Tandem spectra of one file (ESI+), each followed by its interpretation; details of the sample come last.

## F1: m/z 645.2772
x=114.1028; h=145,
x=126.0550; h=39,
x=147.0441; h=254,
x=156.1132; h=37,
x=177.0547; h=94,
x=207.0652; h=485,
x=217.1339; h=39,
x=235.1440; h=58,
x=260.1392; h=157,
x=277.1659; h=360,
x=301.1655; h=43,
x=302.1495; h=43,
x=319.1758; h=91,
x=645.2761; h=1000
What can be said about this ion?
C31H41N4O11+; most likely C31H40N4O11 as [M+H]+. No structure assigned. Confidence 0.92. It comes off at 4.4 min.
Candidates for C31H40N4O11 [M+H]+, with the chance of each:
COc1cc(C=CC(=O)OCC2OC(Oc3ccc(C=CC(=O)NCCCCNC(=N)N)cc3)C(O)C(O)C2O)cc(OC)c1O (in silico) 0.16
other 0.84
Assigned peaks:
m/z 645.2761 precursor
m/z 302.1495 C16H20N3O3+
m/z 260.1392 C14H18N3O2+
m/z 235.1440 C13H19N2O2+
m/z 217.1339 C13H17N2O+
m/z 207.0652 C11H11O4+
m/z 177.0547 C10H9O3+
m/z 156.1132 C7H14N3O+
m/z 147.0441 C9H7O2+
m/z 126.0550 C6H8NO2+
m/z 114.1028 C5H12N3+

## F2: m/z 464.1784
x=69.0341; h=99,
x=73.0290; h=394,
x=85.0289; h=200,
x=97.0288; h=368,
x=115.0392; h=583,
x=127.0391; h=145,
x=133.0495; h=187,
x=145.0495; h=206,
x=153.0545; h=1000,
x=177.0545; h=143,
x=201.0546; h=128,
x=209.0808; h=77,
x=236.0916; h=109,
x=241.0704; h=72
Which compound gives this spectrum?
Gaultherin, C19H26O12, [M+NH4]+, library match (level 2). SMILES C1(O)C(O)COC(OCC2OC(Oc3ccccc3C(=O)OC)C(O)C(O)C2O)C1O A positional isomer or stereoisomer could give the same spectrum. It comes off at 4.0 min.
Assigned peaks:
m/z 241.0704 C11H13O6+
m/z 153.0545 C8H9O3+
m/z 145.0495 C6H9O4+
m/z 133.0495 C5H9O4+
m/z 127.0391 C6H7O3+
m/z 115.0392 C5H7O3+
m/z 97.0288 C5H5O2+
m/z 85.0289 C4H5O2+
m/z 73.0290 C3H5O2+
m/z 69.0341 C4H5O+

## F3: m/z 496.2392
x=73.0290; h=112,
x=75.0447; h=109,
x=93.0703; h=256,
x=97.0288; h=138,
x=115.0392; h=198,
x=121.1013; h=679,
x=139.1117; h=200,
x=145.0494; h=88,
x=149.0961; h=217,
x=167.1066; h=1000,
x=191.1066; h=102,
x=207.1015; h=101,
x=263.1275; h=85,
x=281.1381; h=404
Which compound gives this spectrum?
C21H38NO12+; most likely C21H34O12 as [M+NH4]+. No structure assigned. Confidence 1.00. It comes off at 4.0 min.
Assigned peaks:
m/z 263.1275 C15H19O4+
m/z 207.1015 C12H15O3+
m/z 191.1066 C12H15O2+
m/z 167.1066 C10H15O2+
m/z 149.0961 C10H13O+
m/z 145.0494 C6H9O4+
m/z 139.1117 C9H15O+
m/z 121.1013 C9H13+
m/z 115.0392 C5H7O3+
m/z 97.0288 C5H5O2+
m/z 93.0703 C7H9+
m/z 75.0447 C3H7O2+
m/z 73.0290 C3H5O2+

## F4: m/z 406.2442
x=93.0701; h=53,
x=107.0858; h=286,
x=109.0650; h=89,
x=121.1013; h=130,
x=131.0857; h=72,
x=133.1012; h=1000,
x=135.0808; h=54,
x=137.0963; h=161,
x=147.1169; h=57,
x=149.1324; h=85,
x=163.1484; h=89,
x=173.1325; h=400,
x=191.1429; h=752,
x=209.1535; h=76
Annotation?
C19H36NO8+; most likely C19H32O8 as [M+NH4]+. No structure assigned. Confidence 0.98. It comes off at 3.7 min.
Assigned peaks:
m/z 209.1535 C13H21O2+
m/z 191.1429 C13H19O+
m/z 173.1325 C13H17+
m/z 163.1484 C12H19+
m/z 149.1324 C11H17+
m/z 147.1169 C11H15+
m/z 137.0963 C9H13O+
m/z 135.0808 C9H11O+
m/z 133.1012 C10H13+
m/z 131.0857 C10H11+
m/z 121.1013 C9H13+
m/z 109.0650 C7H9O+
m/z 107.0858 C8H11+
m/z 93.0701 C7H9+

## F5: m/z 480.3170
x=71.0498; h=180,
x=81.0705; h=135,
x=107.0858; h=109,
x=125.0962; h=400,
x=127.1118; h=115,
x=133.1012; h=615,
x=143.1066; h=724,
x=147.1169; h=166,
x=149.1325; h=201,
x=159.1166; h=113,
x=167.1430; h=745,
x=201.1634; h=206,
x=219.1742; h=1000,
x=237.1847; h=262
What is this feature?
C23H46NO9+; most likely C23H42O9 as [M+NH4]+. No structure assigned. Confidence 0.94. It comes off at 4.2 min.
Assigned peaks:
m/z 237.1847 C15H25O2+
m/z 219.1742 C15H23O+
m/z 201.1634 C15H21+
m/z 167.1430 C11H19O+
m/z 159.1166 C12H15+
m/z 149.1325 C11H17+
m/z 147.1169 C11H15+
m/z 143.1066 C8H15O2+
m/z 133.1012 C10H13+
m/z 127.1118 C8H15O+
m/z 125.0962 C8H13O+
m/z 107.0858 C8H11+
m/z 81.0705 C6H9+
m/z 71.0498 C4H7O+

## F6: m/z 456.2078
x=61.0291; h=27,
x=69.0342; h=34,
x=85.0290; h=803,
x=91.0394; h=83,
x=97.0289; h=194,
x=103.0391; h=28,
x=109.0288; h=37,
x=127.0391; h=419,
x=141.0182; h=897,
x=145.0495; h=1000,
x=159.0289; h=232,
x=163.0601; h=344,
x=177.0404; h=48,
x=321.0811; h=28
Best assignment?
C18H34NO12+; most likely C18H30O12 as [M+NH4]+. No structure assigned. Confidence 0.99. It comes off at 3.9 min.
Assigned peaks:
m/z 177.0404 C6H9O6+
m/z 163.0601 C6H11O5+
m/z 159.0289 C6H7O5+
m/z 145.0495 C6H9O4+
m/z 141.0182 C6H5O4+
m/z 127.0391 C6H7O3+
m/z 97.0289 C5H5O2+
m/z 91.0394 C3H7O3+
m/z 85.0290 C4H5O2+

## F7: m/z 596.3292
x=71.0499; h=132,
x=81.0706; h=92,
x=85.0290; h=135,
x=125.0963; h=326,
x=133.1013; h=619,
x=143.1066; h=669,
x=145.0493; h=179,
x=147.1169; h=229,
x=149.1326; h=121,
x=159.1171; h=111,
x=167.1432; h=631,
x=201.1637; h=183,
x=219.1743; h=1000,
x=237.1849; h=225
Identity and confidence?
C27H50NO13+; most likely C27H46O13 as [M+NH4]+. No structure assigned. Confidence 0.99. It comes off at 4.6 min.
Assigned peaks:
m/z 237.1849 C15H25O2+
m/z 219.1743 C15H23O+
m/z 201.1637 C15H21+
m/z 167.1432 C11H19O+
m/z 159.1171 C12H15+
m/z 149.1326 C11H17+
m/z 147.1169 C11H15+
m/z 145.0493 C6H9O4+
m/z 143.1066 C8H15O2+
m/z 133.1013 C10H13+
m/z 125.0963 C8H13O+
m/z 85.0290 C4H5O2+
m/z 81.0706 C6H9+
m/z 71.0499 C4H7O+

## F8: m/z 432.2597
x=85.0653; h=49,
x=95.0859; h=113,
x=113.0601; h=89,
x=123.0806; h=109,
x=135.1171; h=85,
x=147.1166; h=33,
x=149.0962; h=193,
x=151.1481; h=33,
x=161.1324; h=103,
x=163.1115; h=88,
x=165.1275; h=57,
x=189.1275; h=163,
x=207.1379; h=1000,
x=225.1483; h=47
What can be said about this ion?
C21H38NO8+; most likely C21H34O8 as [M+NH4]+. No structure assigned. Confidence 0.95. It comes off at 3.9 min.
Assigned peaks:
m/z 225.1483 C13H21O3+
m/z 207.1379 C13H19O2+
m/z 189.1275 C13H17O+
m/z 165.1275 C11H17O+
m/z 163.1115 C11H15O+
m/z 161.1324 C12H17+
m/z 149.0962 C10H13O+
m/z 135.1171 C10H15+
m/z 123.0806 C8H11O+
m/z 113.0601 C6H9O2+
m/z 95.0859 C7H11+
m/z 85.0653 C5H9O+

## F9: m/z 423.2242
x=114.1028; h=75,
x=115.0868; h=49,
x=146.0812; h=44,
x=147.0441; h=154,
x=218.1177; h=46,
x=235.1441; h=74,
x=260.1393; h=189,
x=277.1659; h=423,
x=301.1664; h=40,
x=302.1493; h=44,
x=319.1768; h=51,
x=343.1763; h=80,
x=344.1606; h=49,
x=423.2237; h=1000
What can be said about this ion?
C20H31N4O6+; most likely C20H30N4O6 as [M+H]+. No structure assigned. Confidence 0.93. It comes off at 3.6 min.
Assigned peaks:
m/z 423.2237 precursor
m/z 344.1606 C18H22N3O4+ (C2H9NO2 lost)
m/z 343.1763 C18H23N4O3+ (C2H8O3 lost)
m/z 319.1768 C16H23N4O3+
m/z 302.1493 C16H20N3O3+
m/z 260.1393 C14H18N3O2+
m/z 235.1441 C13H19N2O2+
m/z 218.1177 C13H16NO2+
m/z 147.0441 C9H7O2+
m/z 146.0812 C6H12NO3+
m/z 115.0868 C5H11N2O+
m/z 114.1028 C5H12N3+

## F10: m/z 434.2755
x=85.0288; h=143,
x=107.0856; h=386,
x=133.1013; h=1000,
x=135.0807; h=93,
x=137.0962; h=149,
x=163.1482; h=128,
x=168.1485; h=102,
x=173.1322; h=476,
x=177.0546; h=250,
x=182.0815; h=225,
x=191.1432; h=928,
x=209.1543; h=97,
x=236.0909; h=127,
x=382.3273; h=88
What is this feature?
The ion is C21H40NO8+. Confidence 0.98. It comes off at 3.7 min.
Assigned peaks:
m/z 209.1543 C13H21O2+
m/z 191.1432 C13H19O+
m/z 182.0815 C9H12NO3+
m/z 177.0546 C10H9O3+
m/z 173.1322 C13H17+
m/z 163.1482 C12H19+
m/z 137.0962 C9H13O+
m/z 135.0807 C9H11O+
m/z 133.1013 C10H13+
m/z 107.0856 C8H11+
m/z 85.0288 C4H5O2+

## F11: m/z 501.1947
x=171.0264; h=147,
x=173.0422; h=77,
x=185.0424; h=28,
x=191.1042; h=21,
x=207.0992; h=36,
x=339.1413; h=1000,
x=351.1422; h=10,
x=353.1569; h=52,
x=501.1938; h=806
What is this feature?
C21H34NaO12+; most likely C21H34O12 as [M+Na]+. No structure assigned. Confidence 0.97. It comes off at 4.0 min.
Assigned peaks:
m/z 501.1938 precursor
m/z 353.1569 C16H26NaO7+
m/z 339.1413 C15H24NaO7+
m/z 173.0422 C5H10NaO5+
m/z 171.0264 C5H8NaO5+

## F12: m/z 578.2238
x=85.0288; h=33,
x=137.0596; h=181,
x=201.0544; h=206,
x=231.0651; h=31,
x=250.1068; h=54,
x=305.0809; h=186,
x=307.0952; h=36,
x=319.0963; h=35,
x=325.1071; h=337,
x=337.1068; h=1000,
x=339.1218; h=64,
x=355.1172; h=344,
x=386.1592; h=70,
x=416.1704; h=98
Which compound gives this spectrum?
The ion is C28H36NO12+. Confidence 0.99. It comes off at 4.4 min.
Assigned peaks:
m/z 416.1704 C22H26NO7+
m/z 386.1592 C21H24NO6+
m/z 355.1172 C20H19O6+
m/z 339.1218 C20H19O5+
m/z 337.1068 C20H17O5+
m/z 325.1071 C19H17O5+
m/z 305.0809 C19H13O4+
m/z 250.1068 C13H16NO4+
m/z 201.0544 C12H9O3+
m/z 137.0596 C8H9O2+

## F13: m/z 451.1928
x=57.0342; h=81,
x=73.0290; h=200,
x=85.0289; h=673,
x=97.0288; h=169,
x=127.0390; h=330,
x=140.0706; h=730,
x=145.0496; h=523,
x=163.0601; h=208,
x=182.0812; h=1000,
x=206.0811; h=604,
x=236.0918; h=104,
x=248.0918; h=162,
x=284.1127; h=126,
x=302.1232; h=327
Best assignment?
C18H31N2O11+; most likely C18H27NO11 as [M+NH4]+. No structure assigned. Confidence 0.96. It comes off at 3.7 min.
Assigned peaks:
m/z 302.1232 C13H20NO7+
m/z 284.1127 C13H18NO6+
m/z 248.0918 C13H14NO4+
m/z 236.0918 C12H14NO4+
m/z 206.0811 C11H12NO3+
m/z 182.0812 C9H12NO3+
m/z 163.0601 C6H11O5+
m/z 145.0496 C6H9O4+
m/z 140.0706 C7H10NO2+
m/z 127.0390 C6H7O3+
m/z 97.0288 C5H5O2+
m/z 85.0289 C4H5O2+
m/z 73.0290 C3H5O2+
m/z 57.0342 C3H5O+

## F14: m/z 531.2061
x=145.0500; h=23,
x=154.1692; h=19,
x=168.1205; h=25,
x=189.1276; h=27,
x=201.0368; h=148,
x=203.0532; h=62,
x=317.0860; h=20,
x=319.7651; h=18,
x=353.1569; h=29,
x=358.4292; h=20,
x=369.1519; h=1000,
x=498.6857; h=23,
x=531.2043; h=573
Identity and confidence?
C22H36NaO13+; most likely C22H36O13 as [M+Na]+. No structure assigned. Confidence 0.96. It comes off at 3.8 min.
Assigned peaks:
m/z 531.2043 precursor
m/z 369.1519 C16H26NaO8+
m/z 203.0532 C6H12NaO6+
m/z 201.0368 C6H10NaO6+

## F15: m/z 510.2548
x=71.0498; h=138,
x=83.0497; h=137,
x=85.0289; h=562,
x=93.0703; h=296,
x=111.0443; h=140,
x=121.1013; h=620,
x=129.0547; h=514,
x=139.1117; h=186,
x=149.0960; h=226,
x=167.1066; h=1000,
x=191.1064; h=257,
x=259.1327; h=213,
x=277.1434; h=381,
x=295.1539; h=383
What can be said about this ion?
C22H40NO12+; most likely C22H36O12 as [M+NH4]+. No structure assigned. Confidence 1.00. It comes off at 4.3 min.
Assigned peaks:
m/z 277.1434 C16H21O4+
m/z 259.1327 C16H19O3+
m/z 191.1064 C12H15O2+
m/z 167.1066 C10H15O2+
m/z 149.0960 C10H13O+
m/z 139.1117 C9H15O+
m/z 129.0547 C6H9O3+
m/z 121.1013 C9H13+
m/z 111.0443 C6H7O2+
m/z 93.0703 C7H9+
m/z 85.0289 C4H5O2+
m/z 83.0497 C5H7O+
m/z 71.0498 C4H7O+

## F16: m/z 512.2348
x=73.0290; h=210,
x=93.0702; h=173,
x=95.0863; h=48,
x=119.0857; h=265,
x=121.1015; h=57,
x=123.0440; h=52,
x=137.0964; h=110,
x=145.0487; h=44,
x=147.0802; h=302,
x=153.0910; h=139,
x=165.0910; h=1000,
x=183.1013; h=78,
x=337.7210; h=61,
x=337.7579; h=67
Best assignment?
C21H38NO13+; most likely C21H34O13 as [M+NH4]+. No structure assigned. Confidence 0.98. It comes off at 3.4 min.
Assigned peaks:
m/z 183.1013 C10H15O3+
m/z 165.0910 C10H13O2+
m/z 153.0910 C9H13O2+
m/z 147.0802 C10H11O+
m/z 137.0964 C9H13O+
m/z 123.0440 C7H7O2+
m/z 121.1015 C9H13+
m/z 119.0857 C9H11+
m/z 95.0863 C7H11+
m/z 93.0702 C7H9+
m/z 73.0290 C3H5O2+

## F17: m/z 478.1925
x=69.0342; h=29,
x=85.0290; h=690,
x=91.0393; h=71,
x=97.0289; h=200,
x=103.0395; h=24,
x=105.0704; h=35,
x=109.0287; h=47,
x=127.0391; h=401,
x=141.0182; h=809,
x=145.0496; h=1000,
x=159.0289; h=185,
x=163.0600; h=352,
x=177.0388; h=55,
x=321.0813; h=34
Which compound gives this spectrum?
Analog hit: Phenylethyl primeveroside | OC1COC(OCC2OC(OCCc3ccccc3)C(O)C(O)C2O)C(O)C1O | [M+NH4]+ | delta +43.9898 | +CO2. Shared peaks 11, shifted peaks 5. So [M+NH4]+ of C20H28O12. Treat the relationship as a lead only. It comes off at 3.9 min.
Assigned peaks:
m/z 177.0388 C6H9O6+
m/z 163.0600 C6H11O5+
m/z 159.0289 C6H7O5+
m/z 145.0496 C6H9O4+
m/z 141.0182 C6H5O4+
m/z 127.0391 C6H7O3+
m/z 109.0287 C6H5O2+
m/z 105.0704 C8H9+
m/z 103.0395 C4H7O3+
m/z 97.0289 C5H5O2+
m/z 85.0290 C4H5O2+

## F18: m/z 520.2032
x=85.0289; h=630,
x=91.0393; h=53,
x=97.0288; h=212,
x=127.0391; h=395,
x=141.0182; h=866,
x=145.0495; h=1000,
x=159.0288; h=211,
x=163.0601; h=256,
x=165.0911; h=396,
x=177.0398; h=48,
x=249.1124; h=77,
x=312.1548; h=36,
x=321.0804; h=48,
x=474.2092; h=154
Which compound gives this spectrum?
C22H34NO13+; most likely C22H30O13 as [M+NH4]+. No structure assigned. Confidence 0.99. It comes off at 4.5 min.
Assigned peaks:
m/z 249.1124 C14H17O4+
m/z 177.0398 C6H9O6+
m/z 165.0911 C10H13O2+
m/z 163.0601 C6H11O5+
m/z 159.0288 C6H7O5+
m/z 145.0495 C6H9O4+
m/z 141.0182 C6H5O4+
m/z 127.0391 C6H7O3+
m/z 97.0288 C5H5O2+
m/z 91.0393 C3H7O3+
m/z 85.0289 C4H5O2+

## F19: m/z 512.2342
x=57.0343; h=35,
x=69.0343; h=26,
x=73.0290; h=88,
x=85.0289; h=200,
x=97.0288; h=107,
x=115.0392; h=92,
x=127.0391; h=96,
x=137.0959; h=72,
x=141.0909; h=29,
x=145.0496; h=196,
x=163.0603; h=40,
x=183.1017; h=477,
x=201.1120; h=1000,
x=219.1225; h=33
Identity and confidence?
C21H38NO13+; most likely C21H34O13 as [M+NH4]+. No structure assigned. Confidence 0.99. It comes off at 4.2 min.
Assigned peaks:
m/z 201.1120 C10H17O4+
m/z 183.1017 C10H15O3+
m/z 163.0603 C6H11O5+
m/z 145.0496 C6H9O4+
m/z 137.0959 C9H13O+
m/z 127.0391 C6H7O3+
m/z 115.0392 C5H7O3+
m/z 97.0288 C5H5O2+
m/z 85.0289 C4H5O2+
m/z 73.0290 C3H5O2+

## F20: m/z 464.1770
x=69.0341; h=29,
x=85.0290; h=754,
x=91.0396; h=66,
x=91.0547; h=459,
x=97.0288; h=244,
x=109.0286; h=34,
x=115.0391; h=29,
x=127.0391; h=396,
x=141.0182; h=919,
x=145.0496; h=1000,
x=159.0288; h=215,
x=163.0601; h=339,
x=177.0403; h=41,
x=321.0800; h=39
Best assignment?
C19H30NO12+; most likely C19H26O12 as [M+NH4]+. No structure assigned. Class: Organooxygen compounds. Confidence 1.00. It comes off at 3.4 min.
Assigned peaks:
m/z 177.0403 C6H9O6+
m/z 163.0601 C6H11O5+
m/z 159.0288 C6H7O5+
m/z 145.0496 C6H9O4+
m/z 141.0182 C6H5O4+
m/z 127.0391 C6H7O3+
m/z 97.0288 C5H5O2+
m/z 91.0547 C7H7+
m/z 91.0396 C3H7O3+
m/z 85.0290 C4H5O2+

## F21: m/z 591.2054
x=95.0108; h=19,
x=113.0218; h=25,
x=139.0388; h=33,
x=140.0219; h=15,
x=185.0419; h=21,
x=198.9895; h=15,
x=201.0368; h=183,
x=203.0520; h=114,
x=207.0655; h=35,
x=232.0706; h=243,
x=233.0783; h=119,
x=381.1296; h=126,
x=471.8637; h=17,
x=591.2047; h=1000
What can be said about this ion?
C27H36NaO13+; most likely C27H36O13 as [M+Na]+. No structure assigned. Confidence 0.94. It comes off at 4.5 min.
Candidates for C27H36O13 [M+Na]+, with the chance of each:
Guaiacylglycerol beta-sinapyl ether 7-O-glucoside, COc1cc(C(OC2OC(CO)C(O)C(O)C2O)C(CO)Oc2c(OC)cc(C=CCO)cc2OC)ccc1O 0.46
COc1cc(C=CCO)ccc1OC(CO)C(OC1OC(CO)C(O)C(O)C1O)c1cc(OC)c(O)c(OC)c1 0.13
Citrusin B, COc1cc(C(O)C(CO)Oc2c(OC)cc(C=CCO)cc2OC)ccc1OC1OC(CO)C(O)C(O)C1O 0.06
other 0.35
Assigned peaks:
m/z 591.2047 precursor
m/z 233.0783 C11H14NaO4+
m/z 232.0706 C11H13NaO4+•
m/z 207.0655 C11H11O4+
m/z 201.0368 C6H10NaO6+
m/z 185.0419 C6H10NaO5+
m/z 139.0388 C7H7O3+
m/z 113.0218 C3H6NaO3+
m/z 95.0108 C3H4NaO2+

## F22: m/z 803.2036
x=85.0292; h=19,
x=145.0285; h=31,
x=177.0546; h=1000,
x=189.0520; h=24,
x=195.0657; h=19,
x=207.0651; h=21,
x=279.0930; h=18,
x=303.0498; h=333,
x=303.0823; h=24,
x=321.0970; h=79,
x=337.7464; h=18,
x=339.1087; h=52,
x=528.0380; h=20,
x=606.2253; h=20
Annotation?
The ion is C37H39O20+. Confidence 0.99. It comes off at 4.7 min.
Assigned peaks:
m/z 339.1087 C16H19O8+
m/z 321.0970 C16H17O7+
m/z 303.0498 C15H11O7+
m/z 177.0546 C10H9O3+

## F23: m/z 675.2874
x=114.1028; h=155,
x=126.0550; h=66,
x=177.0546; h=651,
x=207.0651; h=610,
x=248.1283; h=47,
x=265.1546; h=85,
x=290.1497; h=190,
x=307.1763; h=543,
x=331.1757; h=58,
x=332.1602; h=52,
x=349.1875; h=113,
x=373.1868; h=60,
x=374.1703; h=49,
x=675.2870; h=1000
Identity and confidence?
C32H43N4O12+; most likely C32H42N4O12 as [M+H]+. No structure assigned. Confidence 0.93. It comes off at 4.4 min.
Candidates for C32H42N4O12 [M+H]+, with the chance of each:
COc1cc(C=CC(=O)NCCCCNC(=N)N)ccc1OC1OC(COC(=O)C=Cc2cc(OC)c(O)c(OC)c2)C(O)C(O)C1O (in silico) 0.13
other 0.87
Assigned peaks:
m/z 675.2870 precursor
m/z 374.1703 C19H24N3O5+
m/z 332.1602 C17H22N3O4+
m/z 290.1497 C15H20N3O3+
m/z 265.1546 C14H21N2O3+
m/z 248.1283 C14H18NO3+
m/z 207.0651 C11H11O4+
m/z 177.0546 C10H9O3+
m/z 126.0550 C6H8NO2+
m/z 114.1028 C5H12N3+

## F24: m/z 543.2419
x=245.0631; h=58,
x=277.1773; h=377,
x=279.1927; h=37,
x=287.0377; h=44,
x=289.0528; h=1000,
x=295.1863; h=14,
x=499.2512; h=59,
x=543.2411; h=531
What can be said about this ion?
C24H40NaO12+; most likely C24H40O12 as [M+Na]+. No structure assigned. Confidence 0.94. It comes off at 4.6 min.
Assigned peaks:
m/z 543.2411 precursor
m/z 499.2512 C23H40NaO10+ (CO2 lost)
m/z 289.0528 C9H14NaO9+
m/z 287.0377 C9H12NaO9+
m/z 277.1773 C15H26NaO3+
m/z 245.0631 C8H14NaO7+

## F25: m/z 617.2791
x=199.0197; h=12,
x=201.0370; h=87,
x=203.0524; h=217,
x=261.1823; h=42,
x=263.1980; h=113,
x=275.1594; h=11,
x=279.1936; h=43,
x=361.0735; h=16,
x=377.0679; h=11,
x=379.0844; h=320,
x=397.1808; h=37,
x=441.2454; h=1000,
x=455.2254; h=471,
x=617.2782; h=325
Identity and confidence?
C27H46NaO14+; most likely C27H46O14 as [M+Na]+. No structure assigned. Confidence 0.99. It comes off at 4.6 min.
Assigned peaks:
m/z 617.2782 precursor
m/z 455.2254 C21H36NaO9+
m/z 441.2454 C21H38NaO8+
m/z 379.0844 C12H20NaO12+
m/z 279.1936 C15H28NaO3+
m/z 263.1980 C15H28NaO2+
m/z 261.1823 C15H26NaO2+
m/z 203.0524 C6H12NaO6+
m/z 201.0370 C6H10NaO6+

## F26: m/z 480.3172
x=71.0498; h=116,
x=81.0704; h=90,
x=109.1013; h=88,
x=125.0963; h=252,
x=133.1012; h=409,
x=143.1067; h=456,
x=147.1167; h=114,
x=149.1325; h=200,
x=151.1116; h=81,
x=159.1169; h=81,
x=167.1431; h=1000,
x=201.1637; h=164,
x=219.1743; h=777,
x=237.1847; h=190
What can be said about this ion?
C23H46NO9+; most likely C23H42O9 as [M+NH4]+. No structure assigned. Confidence 0.94. It comes off at 4.6 min.
Assigned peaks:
m/z 237.1847 C15H25O2+
m/z 219.1743 C15H23O+
m/z 201.1637 C15H21+
m/z 167.1431 C11H19O+
m/z 159.1169 C12H15+
m/z 151.1116 C10H15O+
m/z 149.1325 C11H17+
m/z 147.1167 C11H15+
m/z 143.1067 C8H15O2+
m/z 133.1012 C10H13+
m/z 125.0963 C8H13O+
m/z 109.1013 C8H13+
m/z 81.0704 C6H9+
m/z 71.0498 C4H7O+

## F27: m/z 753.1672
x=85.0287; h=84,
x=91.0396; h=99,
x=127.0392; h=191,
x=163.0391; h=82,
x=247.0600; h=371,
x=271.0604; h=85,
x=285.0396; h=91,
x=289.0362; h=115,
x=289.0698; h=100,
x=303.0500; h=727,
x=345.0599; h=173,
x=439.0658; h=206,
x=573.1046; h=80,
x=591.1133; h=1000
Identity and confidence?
The ion is C36H33O18+. Confidence 0.98. It comes off at 3.8 min.
Assigned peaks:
m/z 591.1133 C30H23O13+
m/z 573.1046 C30H21O12+
m/z 439.0658 C22H15O10+
m/z 345.0599 C17H13O8+
m/z 303.0500 C15H11O7+
m/z 289.0362 C14H9O7+
m/z 285.0396 C15H9O6+
m/z 271.0604 C15H11O5+
m/z 247.0600 C13H11O5+
m/z 163.0391 C9H7O3+
m/z 127.0392 C6H7O3+
m/z 91.0396 C3H7O3+
m/z 85.0287 C4H5O2+

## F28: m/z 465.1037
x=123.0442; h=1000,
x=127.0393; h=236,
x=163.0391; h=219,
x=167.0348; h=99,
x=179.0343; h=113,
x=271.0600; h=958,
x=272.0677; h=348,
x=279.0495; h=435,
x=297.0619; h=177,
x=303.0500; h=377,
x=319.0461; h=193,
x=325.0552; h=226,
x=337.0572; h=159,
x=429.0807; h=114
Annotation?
The ion is C21H21O12+. Confidence 1.00. It comes off at 3.5 min.
Assigned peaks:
m/z 429.0807 C21H17O10+ (2 H2O lost)
m/z 337.0572 C15H13O9+
m/z 325.0552 C14H13O9+
m/z 319.0461 C15H11O8+
m/z 303.0500 C15H11O7+
m/z 297.0619 C13H13O8+
m/z 279.0495 C13H11O7+
m/z 272.0677 C15H12O5+•
m/z 271.0600 C15H11O5+
m/z 179.0343 C9H7O4+
m/z 167.0348 C8H7O4+
m/z 163.0391 C9H7O3+
m/z 127.0393 C6H7O3+
m/z 123.0442 C7H7O2+

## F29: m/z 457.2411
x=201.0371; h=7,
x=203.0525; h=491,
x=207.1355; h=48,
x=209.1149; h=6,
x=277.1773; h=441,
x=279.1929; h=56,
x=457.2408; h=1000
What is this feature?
C21H38NaO9+; most likely C21H38O9 as [M+Na]+. No structure assigned. Class: Prenol lipids. Confidence 0.99. It comes off at 4.4 min.
Assigned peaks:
m/z 457.2408 precursor
m/z 279.1929 C15H28NaO3+
m/z 277.1773 C15H26NaO3+
m/z 207.1355 C11H20NaO2+
m/z 203.0525 C6H12NaO6+

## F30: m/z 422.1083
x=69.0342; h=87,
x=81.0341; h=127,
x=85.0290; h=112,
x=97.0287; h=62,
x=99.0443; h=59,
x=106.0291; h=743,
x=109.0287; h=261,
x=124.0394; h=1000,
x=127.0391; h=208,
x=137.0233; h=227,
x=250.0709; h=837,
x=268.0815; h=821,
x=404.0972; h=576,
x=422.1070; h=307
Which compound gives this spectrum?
The ion is C19H20NO10+. Confidence 1.00. It comes off at 4.1 min.
Assigned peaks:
m/z 422.1070 precursor
m/z 404.0972 C19H18NO9+ (H2O lost)
m/z 268.0815 C12H14NO6+
m/z 250.0709 C12H12NO5+
m/z 137.0233 C7H5O3+
m/z 127.0391 C6H7O3+
m/z 124.0394 C6H6NO2+
m/z 109.0287 C6H5O2+
m/z 106.0291 C6H4NO+
m/z 99.0443 C5H7O2+
m/z 97.0287 C5H5O2+
m/z 85.0290 C4H5O2+
m/z 81.0341 C5H5O+
m/z 69.0342 C4H5O+

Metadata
Source: Albizia julibrissin
Acquired on: Orbitrap Fusion
This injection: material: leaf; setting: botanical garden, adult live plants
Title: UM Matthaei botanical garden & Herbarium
Keywords: Plant peptides
MassIVE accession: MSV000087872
